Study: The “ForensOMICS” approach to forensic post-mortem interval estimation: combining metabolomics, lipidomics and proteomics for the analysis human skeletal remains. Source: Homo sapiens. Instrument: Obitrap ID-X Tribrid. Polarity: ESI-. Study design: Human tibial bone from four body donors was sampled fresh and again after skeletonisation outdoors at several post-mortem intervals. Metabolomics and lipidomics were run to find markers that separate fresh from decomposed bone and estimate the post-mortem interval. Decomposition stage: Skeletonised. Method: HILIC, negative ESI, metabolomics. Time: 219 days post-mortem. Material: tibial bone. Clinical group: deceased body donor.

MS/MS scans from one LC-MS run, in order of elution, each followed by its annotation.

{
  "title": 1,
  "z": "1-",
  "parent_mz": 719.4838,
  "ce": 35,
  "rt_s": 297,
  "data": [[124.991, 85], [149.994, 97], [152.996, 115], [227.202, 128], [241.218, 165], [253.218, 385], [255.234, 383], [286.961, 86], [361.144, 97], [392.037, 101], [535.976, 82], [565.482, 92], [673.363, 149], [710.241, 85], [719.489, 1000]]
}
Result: Head-group and chain ions give phosphatidylglycerol (or its isomer BMP): PG 16:0_16:1, C38H73O10P, [M-H]-.
Peak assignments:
  719.489: C38H72O10P- precursor
  565.482: C35H65O5- loss of C3H7O5P
  255.234: C16H31O2-
  253.218: C16H29O2-
  241.218: C15H29O2-
  227.202: C14H27O2-
  152.996: C3H6O5P-

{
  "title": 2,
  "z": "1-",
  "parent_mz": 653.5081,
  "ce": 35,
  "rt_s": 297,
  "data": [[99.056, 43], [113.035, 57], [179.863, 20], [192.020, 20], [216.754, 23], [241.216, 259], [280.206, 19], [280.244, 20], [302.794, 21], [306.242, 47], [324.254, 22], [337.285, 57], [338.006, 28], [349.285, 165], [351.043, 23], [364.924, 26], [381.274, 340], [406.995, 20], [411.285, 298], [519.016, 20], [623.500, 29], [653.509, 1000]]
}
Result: Ion formula C37H69N2O7-; adduct and structure open. Class: Carboxylic acids and derivatives.
Peak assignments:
  653.509: C37H69N2O7- precursor
  623.500: C36H67N2O6- loss of CH2O
  411.285: C22H39N2O5-
  381.274: C21H37N2O4-
  349.285: C21H37N2O2-
  337.285: C20H37N2O2-
  324.254: C19H34NO3-
  306.242: C19H32NO2-
  280.206: C20H26N-
  241.216: C15H29O2-
  113.035: C4H5N2O2-
  99.056: C4H7N2O-

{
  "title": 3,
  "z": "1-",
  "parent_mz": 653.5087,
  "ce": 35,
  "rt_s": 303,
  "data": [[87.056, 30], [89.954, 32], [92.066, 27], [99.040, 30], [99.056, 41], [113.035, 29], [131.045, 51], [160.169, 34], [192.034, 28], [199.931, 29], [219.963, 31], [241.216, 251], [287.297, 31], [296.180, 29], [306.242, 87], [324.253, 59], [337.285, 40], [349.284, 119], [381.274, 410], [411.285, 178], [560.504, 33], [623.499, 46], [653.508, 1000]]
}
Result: Ion C37H69N2O7-, likely [M-H]- of C37H70N2O7; structure open. Class: Carboxylic acids and derivatives.
Ranked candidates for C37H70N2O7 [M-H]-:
  0.48 CC(C)CCCCCCCCCCCC(=O)OC(CCCCCCCCCCCC(C)C)CC(=O)NCC(=O)NC(CO)C(=O)O
  0.09 CCCC(C)CCCCCCCCCC(CC(=O)NCC(=O)NC(CO)C(=O)O)OC(=O)CCCCCCCCCCCC(C)C
  0.08 NAGlySer 15:0/17:0, CCCCCCCCCCCCCCC(=O)OC(CCCCCCCC)CCCCCCCC(=O)NCC(=O)NC(CO)C(=O)O
  0.35 none of these
Peak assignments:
  653.508: C37H69N2O7- precursor
  623.499: C36H67N2O6- loss of CH2O
  560.504: C36H66NO3- loss of CH3NO4
  411.285: C22H39N2O5-
  381.274: C21H37N2O4-
  349.284: C21H37N2O2-
  337.285: C20H37N2O2-
  324.253: C19H34NO3-
  306.242: C19H32NO2-
  287.297: C18H39O2-
  241.216: C15H29O2-
  160.169: C9H22NO-
  131.045: C4H7N2O3-
  113.035: C4H5N2O2-
  99.056: C4H7N2O-
  87.056: C3H7N2O-

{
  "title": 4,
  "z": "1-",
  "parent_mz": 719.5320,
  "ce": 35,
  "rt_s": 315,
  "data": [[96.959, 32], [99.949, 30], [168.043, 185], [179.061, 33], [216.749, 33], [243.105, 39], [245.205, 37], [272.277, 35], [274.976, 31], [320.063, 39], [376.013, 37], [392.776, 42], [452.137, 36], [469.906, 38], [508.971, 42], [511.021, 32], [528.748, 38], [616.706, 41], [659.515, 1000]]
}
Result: Lipid: SM 32:1;O2 (C37H75N2O6P, [M+HCOO]-).

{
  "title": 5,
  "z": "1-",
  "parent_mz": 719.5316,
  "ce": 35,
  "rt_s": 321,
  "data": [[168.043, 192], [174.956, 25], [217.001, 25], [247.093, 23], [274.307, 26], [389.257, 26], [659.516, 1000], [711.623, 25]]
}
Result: SM 32:1;O2, C37H75N2O6P, [M+HCOO]-; sphingomyelin by its class-specific fragments.

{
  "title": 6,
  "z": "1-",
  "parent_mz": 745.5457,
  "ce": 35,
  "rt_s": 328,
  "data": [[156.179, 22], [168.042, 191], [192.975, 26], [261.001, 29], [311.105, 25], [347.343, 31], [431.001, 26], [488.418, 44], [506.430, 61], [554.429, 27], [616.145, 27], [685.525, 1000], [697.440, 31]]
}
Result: Lipid SM 34:2;O2 (C39H77N2O6P, [M+HCOO]-); chains and positions are not fixed.
Peak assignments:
  685.525: C38H74N2O6P- loss of C2H4O2
  506.430: C28H61NO4P-
  168.042: C4H11NO4P-

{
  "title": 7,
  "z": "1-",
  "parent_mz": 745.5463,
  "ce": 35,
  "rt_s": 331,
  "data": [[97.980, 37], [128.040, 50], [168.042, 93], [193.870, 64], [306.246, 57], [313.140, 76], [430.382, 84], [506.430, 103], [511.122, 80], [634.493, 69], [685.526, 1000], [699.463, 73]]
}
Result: Lipid SM 34:2;O2 (C39H77N2O6P, [M+HCOO]-); chains and positions are not fixed.
Peak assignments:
  685.526: C38H74N2O6P- loss of C2H4O2
  634.493: C38H69NO4P- loss of C2H9NO4
  506.430: C28H61NO4P-
  168.042: C4H11NO4P-

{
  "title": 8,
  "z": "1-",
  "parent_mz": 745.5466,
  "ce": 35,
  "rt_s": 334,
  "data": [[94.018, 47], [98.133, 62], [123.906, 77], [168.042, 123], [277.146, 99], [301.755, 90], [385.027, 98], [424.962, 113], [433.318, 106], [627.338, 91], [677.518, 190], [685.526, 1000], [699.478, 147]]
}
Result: Lipid SM 34:2;O2 (C39H77N2O6P, [M+HCOO]-); chains and positions are not fixed.
Peak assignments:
  685.526: C38H74N2O6P- loss of C2H4O2
  677.518: C36H74N2O7P- loss of C4H4O
  168.042: C4H11NO4P-

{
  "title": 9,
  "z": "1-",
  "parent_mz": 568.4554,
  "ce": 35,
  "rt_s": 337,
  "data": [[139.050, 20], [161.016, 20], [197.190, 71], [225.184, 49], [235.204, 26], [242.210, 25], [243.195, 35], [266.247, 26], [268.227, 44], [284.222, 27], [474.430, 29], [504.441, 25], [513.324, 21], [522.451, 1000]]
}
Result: Ion formula C33H62NO6-; adduct and structure open.
Peak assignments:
  522.451: C32H60NO4- loss of CH2O2
  268.227: C16H30NO2-
  225.184: C14H25O2-
  197.190: C13H25O-

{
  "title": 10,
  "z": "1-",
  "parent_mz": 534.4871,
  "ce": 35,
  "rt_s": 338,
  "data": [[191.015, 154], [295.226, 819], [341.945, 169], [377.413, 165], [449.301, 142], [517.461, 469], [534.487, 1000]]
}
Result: Formula only (level 4): C34H65NO3, [M-H]-.
Peak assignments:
  534.487: C34H64NO3- precursor
  517.461: C34H61O3- loss of NH3
  377.413: C27H53- loss of C7H11NO3
  295.226: C18H31O3-

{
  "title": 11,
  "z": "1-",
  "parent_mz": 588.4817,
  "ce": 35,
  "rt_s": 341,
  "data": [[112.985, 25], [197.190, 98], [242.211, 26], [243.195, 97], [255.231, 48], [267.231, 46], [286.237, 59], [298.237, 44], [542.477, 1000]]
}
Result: Ion formula C33H66NO7-; adduct and structure open. Class: Sphingolipids.
Peak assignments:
  542.477: C32H64NO5- loss of CH2O2
  298.237: C17H32NO3-
  286.237: C16H32NO3-
  267.231: C17H31O2-
  255.231: C16H31O2-
  243.195: C14H27O3-
  197.190: C13H25O-

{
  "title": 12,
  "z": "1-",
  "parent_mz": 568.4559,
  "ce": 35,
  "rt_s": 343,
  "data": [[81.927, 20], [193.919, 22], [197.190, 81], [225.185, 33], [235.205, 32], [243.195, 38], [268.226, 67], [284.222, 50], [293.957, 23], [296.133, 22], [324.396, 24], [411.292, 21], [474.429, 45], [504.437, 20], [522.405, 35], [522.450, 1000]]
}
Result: Ion formula C33H62NO6-; adduct and structure open.
Peak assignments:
  522.450: C32H60NO4- loss of CH2O2
  474.429: C31H56NO2- loss of C2H6O4
  284.222: C16H30NO3-
  268.226: C16H30NO2-
  197.190: C13H25O-
